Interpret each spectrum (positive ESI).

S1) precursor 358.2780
358.278[1.00] <C20H40NO2S+ precursor>
312.271[0.76] <C19H38NS+ loss of CH2O2>
240.269[0.26] <C16H34N+ loss of C4H6O2S>
310.309[0.22] <C20H40NO+ loss of OS>
266.284[0.20] <C18H36N+ loss of C2H4O2S>
313.277[0.18]
271.245[0.17] <C17H35S+ loss of C3H5NO2>
340.266[0.10] <C20H38NOS+ loss of H2O>
269.230[0.06] <C17H33S+ loss of C3H7NO2>
278.285[0.06] <C19H36N+ loss of CH4O2S>
184.071[0.06]
90.038[0.05] <C3H8NS+>
314.271[0.05]
342.247[0.05] <C19H36NO2S+ loss of CH4>
311.311[0.05]
97.102[0.05] <C7H13+>
134.025[0.05]
241.274[0.05]
296.240[0.05] <C18H34NS+ loss of C2H6O2>
88.023[0.04]
102.054[0.04]
270.229[0.04]
295.244[0.04]
109.103[0.04]
102.038[0.04] <C4H8NS+>
298.276[0.03] <C18H36NO2+ loss of C2H4S>
264.267[0.03]
341.251[0.03] <C20H37O2S+ loss of NH3>
-> Ion C20H40NO2S+, likely [M+H]+ of C20H39NO2S; structure open. (p = 0.79). Elutes at 7.6 min.
Candidates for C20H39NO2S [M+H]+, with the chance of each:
  0.18 CCCCCCCCCCCCCCCC1NC(C(=O)O)CCS1 (in silico)
  0.82 something else

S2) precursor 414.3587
414.358[1.00] <C24H48NO4+ precursor>
85.029[0.79] <C4H5O2+>
355.284[0.37] <C21H39O4+ loss of C3H9N>
144.101[0.14] <C7H14NO2+>
356.287[0.06]
271.263[0.05] <C17H35O2+ loss of C7H13NO2>
86.033[0.03]
293.297[0.03]
225.255[0.03]
184.070[0.02]
145.103[0.02]
272.267[0.02]
354.338[0.02]
357.292[0.02]
169.196[0.02]
-> Lipid: CAR 17:0 (C24H47NO4, [M+H]+). Elutes at 7.6 min.

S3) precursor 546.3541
487.280[1.00] <C23H45NaO7P+ loss of C3H9N>
488.284[0.28]
104.108[0.25] <C5H14NO+>
546.354[0.20] <C26H54NNaO7P+ precursor>
184.073[0.15]
341.306[0.15] <C21H41O3+>
146.982[0.13] <C2H5NaO4P+>
489.286[0.04]
506.361[0.04]
543.348[0.04]
543.847[0.04]
342.310[0.04]
86.097[0.04] <C5H12N+>
-> Level 3: C26H54NO7P | [M+Na]+ | LPC 18:0 or isomer. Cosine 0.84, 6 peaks. Elutes at 7.6 min.

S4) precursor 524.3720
184.073[1.00]
524.372[0.23] <C26H55NO7P+ precursor>
104.107[0.22] <C5H14NO+>
185.077[0.07]
125.000[0.06] <C2H6O4P+>
506.361[0.05] <C26H53NO6P+ loss of H2O>
341.305[0.04] <C21H41O3+ loss of C5H14NO4P>
86.097[0.03]
258.110[0.03]
-> Level 3: LPC 18:0 | C26H54NO7P | [M+H]+. Elutes at 7.7 min.

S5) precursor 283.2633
135.117[1.00] <C10H15+ loss of C8H20O2>
121.101[0.91] <C9H13+ loss of C9H22O2>
107.086[0.70] <C8H11+ loss of C10H24O2>
149.133[0.66] <C11H17+ loss of C7H18O2>
95.086[0.58] <C7H11+ loss of C11H24O2>
97.102[0.56] <C7H13+ loss of C11H22O2>
93.071[0.56] <C7H9+ loss of C11H26O2>
83.087[0.53]
97.065[0.43] <C6H9O+ loss of C12H26O>
139.112[0.38] <C9H15O+ loss of C9H20O>
109.101[0.38] <C8H13+ loss of C10H22O2>
163.148[0.34]
81.071[0.31] <C6H9+>
125.096[0.28] <C8H13O+ loss of C10H22O>
69.072[0.28]
111.080[0.26] <C7H11O+ loss of C11H24O>
153.127[0.26] <C10H17O+ loss of C8H18O>
177.164[0.20]
111.117[0.18] <C8H15+ loss of C10H20O2>
79.055[0.17]
247.242[0.16] <C18H31+ loss of 2 H2O>
191.179[0.16]
123.117[0.14] <C9H15+ loss of C9H20O2>
167.143[0.13] <C11H19O+ loss of C7H16O>
136.120[0.11]
85.102[0.10] <C6H13+ loss of C12H22O2>
67.056[0.10]
71.088[0.08]
-> Ion formula C18H35O2+; adduct and structure open. Class: Fatty Acyls. (p = 1.00). Elutes at 7.7 min.

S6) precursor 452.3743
452.374[1.00] <C27H50NO4+ precursor>
85.029[0.49] <C4H5O2+>
144.102[0.14] <C7H14NO2+>
95.087[0.03]
109.101[0.03] <C8H13+>
86.033[0.02]
83.086[0.02] <C6H11+>
291.268[0.02] <C20H35O+ loss of C7H15NO3>
97.102[0.02] <C7H13+>
81.071[0.02]
135.117[0.02]
121.101[0.01]
123.117[0.01]
133.101[0.01]
145.104[0.01]
147.116[0.01]
149.133[0.01]
107.086[0.01]
184.073[0.01]
111.117[0.01]
137.131[0.01]
175.149[0.01]
273.260[0.01]
161.133[0.01]
393.299[0.01]
129.078[0.01]
69.072[0.01]
-> acylcarnitine; CAR 20:2; C27H49NO4; [M+H]+. Elutes at 7.7 min.

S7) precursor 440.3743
440.374[1.00] <C26H50NO4+ precursor>
85.030[0.53]
381.300[0.22] <C23H41O4+ loss of C3H9N>
144.102[0.14] <C7H14NO2+>
337.207[0.13]
438.503[0.09]
184.075[0.09]
382.306[0.08]
279.269[0.07] <C19H35O+ loss of C7H15NO3>
97.102[0.05] <C7H13+>
133.086[0.05]
261.261[0.05]
86.034[0.04]
89.059[0.04]
111.117[0.04] <C8H15+>
125.134[0.04]
83.085[0.04] <C6H11+>
297.203[0.03]
325.243[0.03]
181.159[0.03] <C12H21O+>
223.208[0.03]
311.225[0.03]
171.063[0.03]
319.194[0.02]
121.099[0.02]
438.363[0.02]
269.173[0.02]
125.092[0.02]
-> [M+H]+ of CAR 19:1, C26H49NO4 (rule-based lipid annotation). Elutes at 7.8 min.

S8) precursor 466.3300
294.316[1.00] <C20H40N+ loss of C3H9O6P>
295.319[0.23]
312.327[0.20] <C20H42NO+ loss of C3H7O5P>
466.329[0.11] <C23H49NO6P+ precursor>
155.010[0.06] <C3H8O5P+>
392.291[0.06] <C20H43NO4P+ loss of C3H6O2>
313.329[0.05]
448.318[0.04] <C23H47NO5P+ loss of H2O>
-> Ion formula C23H49NO6P+; adduct and structure open. (p = 1.00). Elutes at 7.8 min.

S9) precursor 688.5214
133.086[1.00] <C6H13O3+>
177.112[0.49] <C8H17O4+>
688.521[0.45] <C34H74NO12+ precursor>
89.060[0.40] <C4H9O2+>
671.494[0.26] <C34H71O12+ loss of NH3>
257.247[0.16] <C16H33O2+>
169.196[0.16] <C12H25+>
221.138[0.14] <C10H21O5+>
301.273[0.12] <C18H37O3+>
672.497[0.12]
213.222[0.11] <C14H29O+>
503.309[0.09] <C22H47O12+ loss of C12H27N>
117.091[0.08] <C6H13O2+>
134.089[0.07]
113.133[0.06] <C8H17+>
265.164[0.05] <C12H25O6+>
175.096[0.05] <C8H15O4+>
178.116[0.05]
85.102[0.05] <C6H13+>
127.149[0.04] <C9H19+>
184.073[0.04]
161.118[0.04] <C8H17O3+>
309.190[0.03] <C14H29O7+>
353.216[0.03] <C16H33O8+>
99.117[0.03] <C7H15+>
131.071[0.03] <C6H11O3+>
170.198[0.03]
673.498[0.03]
-> Level 3: related to the [M+NH4]+ ion of Polidocanol, CCCCCCCCCCCCOCCOCCOCCOCCOCCOCCOCCOCCOCCO, with +C4H8O2 (+88.0524 Da). Formula C34H70O12, [M+NH4]+. The link is tentative. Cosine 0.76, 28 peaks. Elutes at 7.8 min.

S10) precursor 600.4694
133.086[1.00] <C6H13O3+>
177.112[0.52] <C8H17O4+>
89.060[0.50] <C4H9O2+>
583.443[0.30] <C30H63O10+ loss of NH3>
257.248[0.19] <C16H33O2+>
600.470[0.18] <C30H66NO10+ precursor>
169.196[0.18] <C12H25+>
415.255[0.15] <C18H39O10+ loss of C12H27N>
213.222[0.12] <C14H29O+>
221.138[0.11] <C10H21O5+>
301.273[0.11] <C18H37O3+>
584.446[0.11]
85.102[0.09] <C6H13+>
134.090[0.07]
117.091[0.06] <C6H13O2+>
113.132[0.06] <C8H17+>
178.117[0.05]
371.226[0.04] <C16H35O9+>
265.165[0.04] <C12H25O6+>
99.117[0.04] <C7H15+>
258.251[0.04]
539.416[0.04]
127.148[0.04] <C9H19+>
283.176[0.03] <C12H27O7+>
131.071[0.03] <C6H11O3+>
71.087[0.03]
327.201[0.03] <C14H31O8+>
87.045[0.03] <C4H7O2+>
-> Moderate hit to Polidocanol, CCCCCCCCCCCCOCCOCCOCCOCCOCCOCCOCCOCCOCCO; C30H62O10 as [M+NH4]+. The formula is firmer than the structure. Chain isomers are possible. Elutes at 7.8 min.

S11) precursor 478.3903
478.390[1.00] <C29H52NO4+ precursor>
85.029[0.26] <C4H5O2+>
144.102[0.12] <C7H14NO2+>
95.086[0.09] <C7H11+>
109.101[0.08] <C8H13+>
184.072[0.05]
81.070[0.05] <C6H9+>
123.117[0.05] <C9H15+>
337.272[0.04] <C21H37O3+ loss of C8H15NO>
419.318[0.03] <C26H43O4+ loss of C3H9N>
137.133[0.03] <C10H17+>
107.085[0.02] <C8H11+>
135.116[0.02] <C10H15+>
93.071[0.02] <C7H9+>
124.120[0.01]
133.104[0.01]
121.104[0.01]
97.102[0.01] <C7H13+>
151.149[0.01] <C11H19+>
147.118[0.01]
475.347[0.01]
129.081[0.01]
131.085[0.01] <C10H11+>
145.105[0.01]
67.056[0.01]
124.999[0.01]
163.148[0.01] <C12H19+>
363.251[0.01]
-> Fragments are those of a acylcarnitine. Mass fits CAR 22:3, C29H51NO4, as [M+H]+. Elutes at 7.9 min.

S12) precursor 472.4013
472.401[1.00] <C27H54NO5+ precursor>
85.029[0.28] <C4H5O2+>
145.050[0.12] <C6H9O4+>
144.102[0.08] <C7H14NO2+>
184.072[0.05]
395.317[0.04] <C24H43O4+ loss of C3H11NO>
469.387[0.02]
103.038[0.02]
86.033[0.01]
275.273[0.01]
293.284[0.01] <C20H37O+ loss of C7H17NO4>
97.104[0.01]
209.189[0.01]
470.385[0.01]
204.119[0.01]
396.315[0.01]
255.159[0.01]
60.085[0.01]
137.045[0.01]
145.103[0.01]
413.322[0.01]
269.171[0.01]
84.083[0.01]
135.117[0.01]
95.085[0.01]
125.133[0.01]
297.204[0.01]
213.113[0.01]
-> [M+H]+ of CAR 20:0;O, C27H53NO5 (rule-based lipid annotation). Elutes at 7.9 min.

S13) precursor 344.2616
240.269[1.00] <C16H34N+ loss of C3H4O2S>
344.263[0.63] <C19H38NO2S+ precursor>
298.257[0.60] <C18H36NS+ loss of CH2O2>
241.270[0.13]
299.258[0.11]
255.215[0.10] <C16H31S+ loss of C3H7NO2>
327.235[0.09] <C19H35O2S+ loss of NH3>
87.028[0.08]
95.086[0.07] <C7H11+>
97.101[0.07] <C7H13+>
116.053[0.06] <C5H10NS+>
109.102[0.06]
281.237[0.05]
83.089[0.05]
252.271[0.04]
300.253[0.04]
264.268[0.04]
328.238[0.04]
76.024[0.04]
88.025[0.03]
326.284[0.03]
256.211[0.03]
67.055[0.02]
242.274[0.02]
184.069[0.02]
101.040[0.02]
238.253[0.02]
144.077[0.02]
-> Ion C19H38NO2S+, likely [M+H]+ of C19H37NO2S; structure open. (p = 0.98). Elutes at 8.0 min.
Candidates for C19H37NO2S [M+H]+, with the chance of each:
  0.21 CCCCCCCCCCCCCCCC1NC(C(=O)O)CS1 (in silico)
  0.79 something else

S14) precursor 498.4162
498.416[1.00] <C29H56NO5+ precursor>
184.072[0.38]
85.030[0.24]
495.571[0.20]
144.102[0.07] <C7H14NO2+>
145.051[0.06] <C9H7NO+•>
361.278[0.06]
105.070[0.05] <C8H9+>
-> Level 3: CAR 22:1;O | C29H55NO5 | [M+H]+. Elutes at 8.1 min.

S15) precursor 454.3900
454.390[1.00] <C27H52NO4+ precursor>
85.029[0.50] <C4H5O2+>
144.102[0.13] <C7H14NO2+>
395.316[0.08] <C24H43O4+ loss of C3H9N>
293.284[0.03] <C20H37O+ loss of C7H15NO3>
396.320[0.03]
86.033[0.02]
135.117[0.02] <C10H15+>
297.205[0.02]
311.222[0.02]
269.175[0.02]
275.273[0.02]
121.101[0.02]
325.238[0.02]
283.190[0.02]
149.132[0.02]
109.101[0.01]
95.086[0.01]
255.159[0.01]
97.101[0.01]
339.253[0.01]
145.105[0.01]
-> Level 3: CAR 20:1 | C27H51NO4 | [M+H]+. Elutes at 8.1 min.

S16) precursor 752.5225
752.523[1.00] <C42H75NO8P+ precursor>
184.073[0.66]
478.330[0.10] <C24H49NO6P+>
339.221[0.06]
361.274[0.05] <C23H37O3+>
576.909[0.04]
337.204[0.03]
577.409[0.03]
504.345[0.03] <C26H51NO6P+>
479.334[0.03]
399.771[0.02]
185.077[0.02]
357.230[0.01]
321.211[0.01]
-> phosphatidylcholine; PC 34:5; C42H74NO8P; [M+H]+. Elutes at 8.2 min.

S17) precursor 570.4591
133.086[1.00] <C6H13O3+>
89.061[0.63] <C4H9O2+>
177.112[0.48] <C8H17O4+>
553.432[0.28] <C29H61O9+ loss of NH3>
371.228[0.19] <C16H35O9+ loss of C13H29N>
183.210[0.16] <C13H27+>
271.264[0.16] <C17H35O2+>
85.102[0.11] <C6H13+>
570.459[0.10] <C29H64NO9+ precursor>
554.436[0.09]
134.090[0.08]
221.139[0.08] <C10H21O5+>
127.148[0.07] <C9H19+>
315.289[0.07]
227.238[0.07] <C15H31O+>
327.200[0.06] <C14H31O8+>
117.091[0.05] <C6H13O2+>
71.087[0.05]
141.165[0.05]
283.177[0.05] <C12H27O7+>
113.132[0.04] <C8H17+>
184.073[0.04]
90.064[0.04]
239.148[0.04] <C10H23O6+>
131.069[0.04]
372.229[0.03]
178.116[0.03]
265.161[0.03]
-> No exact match. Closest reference: Polidocanol, CCCCCCCCCCCCOCCOCCOCCOCCOCCOCCOCCOCCOCCO ([M+NH4]+ 600.4681), shifted by -30.0106 (-CH2O). So [M+NH4]+ of C29H60O9. The scaffold is a hypothesis. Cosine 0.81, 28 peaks. Elutes at 8.2 min.

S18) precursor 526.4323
133.086[1.00]
89.060[0.66]
177.112[0.46]
509.406[0.26] <C27H57O8+ loss of NH3>
327.201[0.21] <C14H31O8+ loss of C13H29N>
183.211[0.13] <C13H27+>
271.263[0.12] <C17H35O2+>
85.102[0.11] <C6H13+>
510.405[0.08]
134.090[0.07]
221.139[0.06]
315.289[0.06]
283.175[0.06] <C12H27O7+>
239.148[0.05] <C10H23O6+>
71.087[0.05]
113.134[0.05]
227.237[0.05] <C15H31O+>
178.116[0.04]
127.149[0.04] <C9H19+>
184.075[0.04]
117.093[0.04]
90.064[0.04]
328.204[0.04]
141.165[0.04]
99.118[0.04]
526.436[0.03]
97.102[0.03]
465.381[0.03]
-> Ion C27H60NO8+, likely [M+NH4]+ of C27H56O8; structure open. (p = 0.93). Elutes at 8.2 min.
Candidates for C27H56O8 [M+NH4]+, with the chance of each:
  0.19 CCCCCCCCCCCCCOCCOCCOCCOCCOCCOCCOCCO
  0.10 CCCCCCCCCCCC(C)OCCOCCOCCOCCOCCOCCOCCO (in silico)
  0.71 something else

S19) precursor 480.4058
480.405[1.00] <C29H54NO4+ precursor>
85.029[0.35] <C4H5O2+>
144.102[0.12] <C7H14NO2+>
97.102[0.03] <C7H13+>
109.101[0.02] <C8H13+>
95.086[0.02] <C7H11+>
319.300[0.02] <C22H39O+ loss of C7H15NO3>
86.033[0.02]
83.086[0.02] <C6H11+>
111.117[0.02] <C8H15+>
81.071[0.01] <C6H9+>
121.101[0.01] <C9H13+>
135.116[0.01]
123.117[0.01]
255.159[0.01]
421.330[0.01]
137.133[0.01]
145.105[0.01]
311.220[0.01]
149.131[0.01]
60.084[0.01]
69.072[0.01]
107.086[0.01]
269.177[0.01]
157.050[0.01]
-> acylcarnitine; CAR 22:2; C29H53NO4; [M+H]+. Elutes at 8.3 min.

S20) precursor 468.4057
468.405[1.00] <C28H54NO4+ precursor>
85.029[0.39] <C4H5O2+>
409.333[0.16] <C25H45O4+ loss of C3H9N>
144.101[0.08] <C7H14NO2+>
184.074[0.06]
410.333[0.03]
307.301[0.03] <C21H39O+ loss of C7H15NO3>
297.204[0.03]
289.290[0.02] <C21H37+ loss of C7H17NO4>
97.102[0.02] <C7H13+>
149.133[0.02] <C11H17+>
339.256[0.02]
411.336[0.02]
86.033[0.02]
325.239[0.02] <C19H33O4+ loss of C9H21N>
311.219[0.02]
353.263[0.02]
137.046[0.02]
167.144[0.02]
283.189[0.01]
135.116[0.01]
153.127[0.01]
125.132[0.01]
195.172[0.01]
269.174[0.01]
83.086[0.01]
139.112[0.01]
111.080[0.01]
-> Lipid: CAR 21:1 (C28H53NO4, [M+H]+). Elutes at 8.3 min.

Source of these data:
Source given for the study: food metagenome
Acquired on: maXis
Preparation in this study: Food samples extracted and analysed by untargeted LC-MS/MS on a Bruker maXis qTOF; injection volume and dilution vary between runs.
Material: Veal_NS_raw
Data set: Qemistree Food data set with inputs
Keywords: food, metabolome, Global FoodOmics
Repository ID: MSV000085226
